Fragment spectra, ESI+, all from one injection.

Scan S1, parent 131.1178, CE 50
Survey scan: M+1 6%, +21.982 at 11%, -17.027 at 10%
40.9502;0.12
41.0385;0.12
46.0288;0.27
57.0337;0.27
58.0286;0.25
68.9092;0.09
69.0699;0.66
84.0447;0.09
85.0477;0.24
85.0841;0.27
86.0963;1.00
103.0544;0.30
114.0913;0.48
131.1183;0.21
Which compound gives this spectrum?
Assigned ions: 114.0913 C6H12NO+, 86.0963 C5H12N+, 69.0699 C5H9+, 58.0286 C2H4NO+, 57.0337 C3H5O+, 46.0288 CH4NO+. C6H15N2O+; most likely C6H14N2O as [M+H]+. No structure assigned. Likely class: Carboxylic acids and derivatives. Confidence 0.97. Retention time: 3.2 min.
Possible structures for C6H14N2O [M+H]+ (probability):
  N-(5-aminopentyl)formamide, NCCCCCNC=O 0.45
  not listed 0.55

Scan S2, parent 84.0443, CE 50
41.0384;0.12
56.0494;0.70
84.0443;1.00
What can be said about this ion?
Peaks explained: 56.0494 C3H6N+, 41.0384 C3H5+. The ion is C4H6NO+. Confidence 1.00. Retention time: 3.2 min.

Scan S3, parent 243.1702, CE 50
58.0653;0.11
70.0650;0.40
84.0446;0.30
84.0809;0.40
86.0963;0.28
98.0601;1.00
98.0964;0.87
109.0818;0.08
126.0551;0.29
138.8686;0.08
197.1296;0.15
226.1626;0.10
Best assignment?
Peaks explained: 98.0964 C6H12N+, 98.0601 C5H8NO+, 70.0650 C4H8N+. The ion is C12H23N2O3+. Confidence 0.96. Retention time: 3.2 min.

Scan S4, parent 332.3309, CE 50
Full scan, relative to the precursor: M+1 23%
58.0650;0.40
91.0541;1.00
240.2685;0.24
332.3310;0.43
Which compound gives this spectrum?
Fragments: 91.0541 C7H7+, 58.0650 C3H8N+. [M]+ of C23H42N: Benzyl-dimethyl-tetradecylammonium, CCCCCCCCCCCCCC[N+](C)(C)Cc1ccccc1, or an isomer much like it. Likely class: Benzene and substituted derivatives. Confidence 0.97. Retention time: 3.2 min.
Possible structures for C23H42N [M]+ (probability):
  Benzyl-dimethyl-tetradecylammonium, CCCCCCCCCCCCCC[N+](C)(C)Cc1ccccc1 0.97
  not listed 0.03

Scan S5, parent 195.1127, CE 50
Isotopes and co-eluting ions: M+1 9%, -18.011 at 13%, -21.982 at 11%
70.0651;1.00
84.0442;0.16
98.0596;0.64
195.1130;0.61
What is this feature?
The ion is C10H15N2O2+. Confidence 0.98. Retention time: 3.2 min.

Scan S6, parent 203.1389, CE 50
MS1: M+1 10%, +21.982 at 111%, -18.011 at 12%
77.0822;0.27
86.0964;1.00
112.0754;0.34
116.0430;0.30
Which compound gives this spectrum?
The ion is C9H19N2O3+. Confidence 0.94. Retention time: 3.1 min.

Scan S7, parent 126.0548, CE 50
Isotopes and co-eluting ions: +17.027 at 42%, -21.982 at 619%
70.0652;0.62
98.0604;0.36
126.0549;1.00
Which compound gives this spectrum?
The ion is C6H8NO2+. Confidence 1.00. Retention time: 3.2 min.

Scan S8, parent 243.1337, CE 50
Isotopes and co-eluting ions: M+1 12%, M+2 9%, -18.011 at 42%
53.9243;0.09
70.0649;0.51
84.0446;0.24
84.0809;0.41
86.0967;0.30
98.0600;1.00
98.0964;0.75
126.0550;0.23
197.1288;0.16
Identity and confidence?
The ion is C11H19N2O4+. Confidence 0.99. Retention time: 3.1 min.

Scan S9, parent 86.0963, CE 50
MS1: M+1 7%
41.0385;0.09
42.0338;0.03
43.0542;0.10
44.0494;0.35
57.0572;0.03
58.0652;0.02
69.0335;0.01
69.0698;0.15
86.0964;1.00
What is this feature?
The ion is C5H12N+. Confidence 1.00. Retention time: 3.1 min.

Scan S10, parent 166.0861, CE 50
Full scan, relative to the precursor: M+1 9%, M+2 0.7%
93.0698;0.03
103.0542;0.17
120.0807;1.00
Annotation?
Putatively Phenylalanine (C9H11NO2, [M+H]+): c1(CC(N)C(=O)O)ccccc1 Regioisomers cannot be ruled out by MS2. Class: Organic acids and derivatives / Carboxylic acids and derivatives. Retention time: 3.2 min.

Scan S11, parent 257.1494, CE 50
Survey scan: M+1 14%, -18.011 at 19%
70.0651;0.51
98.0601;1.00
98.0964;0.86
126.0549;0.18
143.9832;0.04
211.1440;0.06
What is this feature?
C12H21N2O4+; most likely C12H20N2O4 as [M+H]+. No structure assigned. Likely class: Carboxylic acids and derivatives. Confidence 0.76. Retention time: 3.1 min.
Possible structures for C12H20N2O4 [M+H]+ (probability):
  CCC(C)C(NC(=O)CN1CCCC1=O)C(=O)O 0.10
  CC(C)CC(NC(=O)C1CCCN1C=O)C(=O)O (in silico) 0.06
  CCC(C)C(NC(=O)C1CCCN1C=O)C(=O)O (in silico) 0.05
  CC(C)CC(NC(=O)CN1CCCC1=O)C(=O)O 0.03
  not listed 0.76

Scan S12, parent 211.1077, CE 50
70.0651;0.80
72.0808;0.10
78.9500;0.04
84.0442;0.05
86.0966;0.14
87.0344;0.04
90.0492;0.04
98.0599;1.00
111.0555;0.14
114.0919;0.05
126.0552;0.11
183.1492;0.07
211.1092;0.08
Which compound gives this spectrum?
Peaks explained: 98.0599 C5H8NO+, 86.0966 C5H12N+, 70.0651 C4H8N+. The ion is C10H15N2O3+. Confidence 0.99. Retention time: 3.2 min.
Possible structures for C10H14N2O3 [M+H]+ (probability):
  Cyclic-Pro-hyp, O=C1C2CC(O)CN2C(=O)C2CCCN12 0.10
  not listed 0.90

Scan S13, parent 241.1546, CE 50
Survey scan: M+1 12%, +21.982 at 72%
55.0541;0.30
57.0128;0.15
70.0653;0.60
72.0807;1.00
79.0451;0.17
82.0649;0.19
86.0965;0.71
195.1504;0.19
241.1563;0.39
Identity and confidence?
The ion is C12H21N2O3+. Likely class: Carboxylic acids and derivatives. Confidence 1.00. Retention time: 3.2 min.

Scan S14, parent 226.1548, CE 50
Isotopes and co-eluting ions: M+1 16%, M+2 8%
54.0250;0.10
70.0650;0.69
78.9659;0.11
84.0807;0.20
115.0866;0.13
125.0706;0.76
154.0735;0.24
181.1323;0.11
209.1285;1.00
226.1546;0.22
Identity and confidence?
The ion is C11H20N3O2+. Likely class: Carboxylic acids and derivatives. Confidence 0.99. Retention time: 3.1 min.

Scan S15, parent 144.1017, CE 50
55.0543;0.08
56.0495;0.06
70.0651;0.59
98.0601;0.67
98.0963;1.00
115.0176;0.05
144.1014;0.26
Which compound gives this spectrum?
Fragment formulas: 98.0963 C6H12N+, 98.0601 C5H8NO+. The ion is C7H14NO2+. Confidence 1.00. Retention time: 3.1 min.

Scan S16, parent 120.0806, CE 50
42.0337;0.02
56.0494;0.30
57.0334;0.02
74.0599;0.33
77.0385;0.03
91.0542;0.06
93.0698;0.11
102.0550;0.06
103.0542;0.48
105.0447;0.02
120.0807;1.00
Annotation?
Peaks explained: 103.0542 C8H7+, 93.0698 C7H9+, 91.0542 C7H7+, 56.0494 C3H6N+. The ion is C8H10N+. Possibly formed in the source. Confidence 1.00. Retention time: 3.1 min.

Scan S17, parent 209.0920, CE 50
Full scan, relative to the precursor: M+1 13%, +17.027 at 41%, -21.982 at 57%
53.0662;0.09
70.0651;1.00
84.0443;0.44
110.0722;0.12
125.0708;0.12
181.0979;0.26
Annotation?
Assigned ions: 181.0979 C9H13N2O2+, 84.0443 C4H6NO+, 70.0651 C4H8N+. The ion is C10H13N2O3+. Likely class: Carboxylic acids and derivatives. Confidence 1.00. Retention time: 3.2 min.
Possible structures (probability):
  1,7-diazatricyclo[7.3.0.03,7]dodecane-2,6,8-trione, O=C1C2CCC(=O)N2C(=O)C2CCCN12 as [M+H]+ 0.21
  Cyclo(Pro-Glu), O=C(O)CCC1NC(=O)C2CCCN2C1=O as [M+H-H2O]+ 0.10
  PyroGlu-Pro, O=C1CCC(C(=O)N2CCCC2C(=O)O)N1 as [M+H-H2O]+ 0.06
  not listed 0.63

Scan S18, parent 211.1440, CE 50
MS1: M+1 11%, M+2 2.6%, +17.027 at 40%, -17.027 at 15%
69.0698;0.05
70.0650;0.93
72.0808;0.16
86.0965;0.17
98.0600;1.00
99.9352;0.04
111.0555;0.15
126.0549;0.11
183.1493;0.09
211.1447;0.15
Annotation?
Main product ions: 98.0600 C5H8NO+, 86.0965 C5H12N+, 70.0650 C4H8N+. The ion is C11H19N2O2+. Likely class: Carboxylic acids and derivatives. Confidence 1.00. Retention time: 3.2 min.

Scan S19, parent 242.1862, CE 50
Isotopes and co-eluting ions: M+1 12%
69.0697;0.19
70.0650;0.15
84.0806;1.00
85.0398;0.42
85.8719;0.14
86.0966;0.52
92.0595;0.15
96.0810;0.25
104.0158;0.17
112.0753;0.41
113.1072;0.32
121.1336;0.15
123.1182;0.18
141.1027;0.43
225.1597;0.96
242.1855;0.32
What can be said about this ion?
Assigned ions: 225.1597 C12H21N2O2+, 141.1027 C7H13N2O+, 86.0966 C5H12N+, 84.0806 C5H10N+. The ion is C12H24N3O2+. Confidence 0.98. Retention time: 3.2 min.

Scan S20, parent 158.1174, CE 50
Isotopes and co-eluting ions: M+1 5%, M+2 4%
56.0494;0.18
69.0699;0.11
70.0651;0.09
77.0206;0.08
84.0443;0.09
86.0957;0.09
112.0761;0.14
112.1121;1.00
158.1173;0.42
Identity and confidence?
Peaks explained: 112.1121 C7H14N+, 112.0761 C6H10NO+, 69.0699 C5H9+, 56.0494 C3H6N+. C8H16NO2+; most likely C8H15NO2 as [M+H]+. No structure assigned. Likely class: Carboxylic acids and derivatives. Confidence 0.83. Retention time: 3.2 min.
Possible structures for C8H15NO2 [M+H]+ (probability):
  2-(ethenylamino)-4-methylpentanoic acid, C=CNC(CC(C)C)C(=O)O 0.15
  2-methyl-4-(2-methylpropyl)-1,3-oxazolidin-5-one, CC(C)CC1NC(C)OC1=O 0.09
  2-(pentylideneamino)propanoic acid, CCCCC=NC(C)C(=O)O 0.06
  C=CNC(C(=O)O)C(C)CC (in silico) 0.05
  not listed 0.65

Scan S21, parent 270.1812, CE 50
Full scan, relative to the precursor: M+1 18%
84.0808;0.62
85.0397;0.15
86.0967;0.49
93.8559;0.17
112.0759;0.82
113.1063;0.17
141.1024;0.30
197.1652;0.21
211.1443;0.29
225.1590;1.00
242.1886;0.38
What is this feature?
Assigned ions: 225.1590 C12H21N2O2+, 211.1443 C11H19N2O2+, 141.1024 C7H13N2O+, 112.0759 C6H10NO+, 86.0967 C5H12N+, 84.0808 C5H10N+. The ion is C13H24N3O3+. Confidence 0.94. Retention time: 3.2 min.

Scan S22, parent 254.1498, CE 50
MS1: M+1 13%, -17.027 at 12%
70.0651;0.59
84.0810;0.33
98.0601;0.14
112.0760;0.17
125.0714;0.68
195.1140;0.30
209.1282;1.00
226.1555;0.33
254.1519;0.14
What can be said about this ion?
Fragment formulas: 226.1555 C11H20N3O2+, 209.1282 C11H17N2O2+, 125.0714 C6H9N2O+, 70.0651 C4H8N+. The ion is C12H20N3O3+. Likely class: Carboxylic acids and derivatives. Confidence 0.92. Retention time: 3.1 min.

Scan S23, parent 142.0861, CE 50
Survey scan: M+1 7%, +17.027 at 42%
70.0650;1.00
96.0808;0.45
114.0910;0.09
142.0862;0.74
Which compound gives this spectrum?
Fragments: 114.0910 C6H12NO+, 96.0808 C6H10N+, 70.0650 C4H8N+. The ion is C7H12NO2+. Confidence 1.00. Retention time: 3.2 min.

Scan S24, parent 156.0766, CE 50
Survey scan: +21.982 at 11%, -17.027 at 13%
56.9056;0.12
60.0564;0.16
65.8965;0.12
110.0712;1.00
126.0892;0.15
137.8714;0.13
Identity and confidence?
C6H10N3O2+; most likely C6H9N3O2 as [M+H]+. No structure assigned. Confidence 0.95. Retention time: 3.2 min.
Possible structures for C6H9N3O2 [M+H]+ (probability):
  histidine, NC(Cc1c[nH]cn1)C(=O)O 0.45
  not listed 0.55

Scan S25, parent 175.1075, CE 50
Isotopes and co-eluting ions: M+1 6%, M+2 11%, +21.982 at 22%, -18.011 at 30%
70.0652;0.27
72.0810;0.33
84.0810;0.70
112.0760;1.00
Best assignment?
Peaks explained: 112.0760 C6H10NO+, 84.0810 C5H10N+. The ion is C7H15N2O3+. Likely class: Carboxylic acids and derivatives. Confidence 0.99. Retention time: 3.1 min.
Possible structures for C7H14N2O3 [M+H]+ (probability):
  N-epsilon-Formyl-L-lysine, NC(CCCCNC=O)C(=O)O 0.14
  not listed 0.86

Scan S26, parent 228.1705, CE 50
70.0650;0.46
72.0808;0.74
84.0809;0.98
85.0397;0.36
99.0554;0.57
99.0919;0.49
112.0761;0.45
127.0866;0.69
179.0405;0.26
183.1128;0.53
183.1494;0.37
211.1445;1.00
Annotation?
Fragment formulas: 211.1445 C11H19N2O2+, 84.0809 C5H10N+, 72.0808 C4H10N+. The ion is C11H22N3O2+. Confidence 0.97. Retention time: 3.2 min.

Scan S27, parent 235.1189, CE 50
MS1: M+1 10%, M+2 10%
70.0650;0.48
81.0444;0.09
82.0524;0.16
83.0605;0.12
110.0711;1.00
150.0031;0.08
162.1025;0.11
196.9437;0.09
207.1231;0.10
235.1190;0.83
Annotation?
Marker ions: 110.0711 histidine immonium, 70.0650 pyrrolinium (proline/pyrrolidine immonium). Level 2: Cyclo(his-pro) | C11H14N4O2 | [M+H]+ | C1CCC2C(=O)NC(Cc3cnc[nH]3)C(=O)N12. Retention time: 3.2 min.

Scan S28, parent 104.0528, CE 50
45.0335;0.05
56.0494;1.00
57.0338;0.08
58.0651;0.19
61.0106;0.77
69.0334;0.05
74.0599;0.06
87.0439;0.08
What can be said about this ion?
C4H10NS+; most likely C4H9NS as [M+H]+. No structure assigned. Confidence 0.93. Retention time: 3.2 min.
Possible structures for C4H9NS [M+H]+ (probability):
  CSCCC=N (in silico) 0.17
  1-(methylsulfanylmethyl)aziridine, CSCN1CC1 0.10
  N-(methylsulfanylmethyl)ethenamine, C=CNCSC 0.05
  not listed 0.68

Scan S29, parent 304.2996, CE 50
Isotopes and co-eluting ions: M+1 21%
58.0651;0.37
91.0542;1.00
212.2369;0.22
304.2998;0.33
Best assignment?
[M]+ of C21H38N: Benzododecinium, CCCCCCCCCCCC[N+](C)(C)Cc1ccccc1, or an isomer much like it. Confidence 0.97. Retention time: 3.2 min.
Possible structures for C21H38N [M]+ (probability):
  Benzododecinium, CCCCCCCCCCCC[N+](C)(C)Cc1ccccc1 0.97
  not listed 0.03

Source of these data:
MS platform: Thermo Orbitrap Exploris 240
Run type: blank
Run details: material: Bacterial cells
Title: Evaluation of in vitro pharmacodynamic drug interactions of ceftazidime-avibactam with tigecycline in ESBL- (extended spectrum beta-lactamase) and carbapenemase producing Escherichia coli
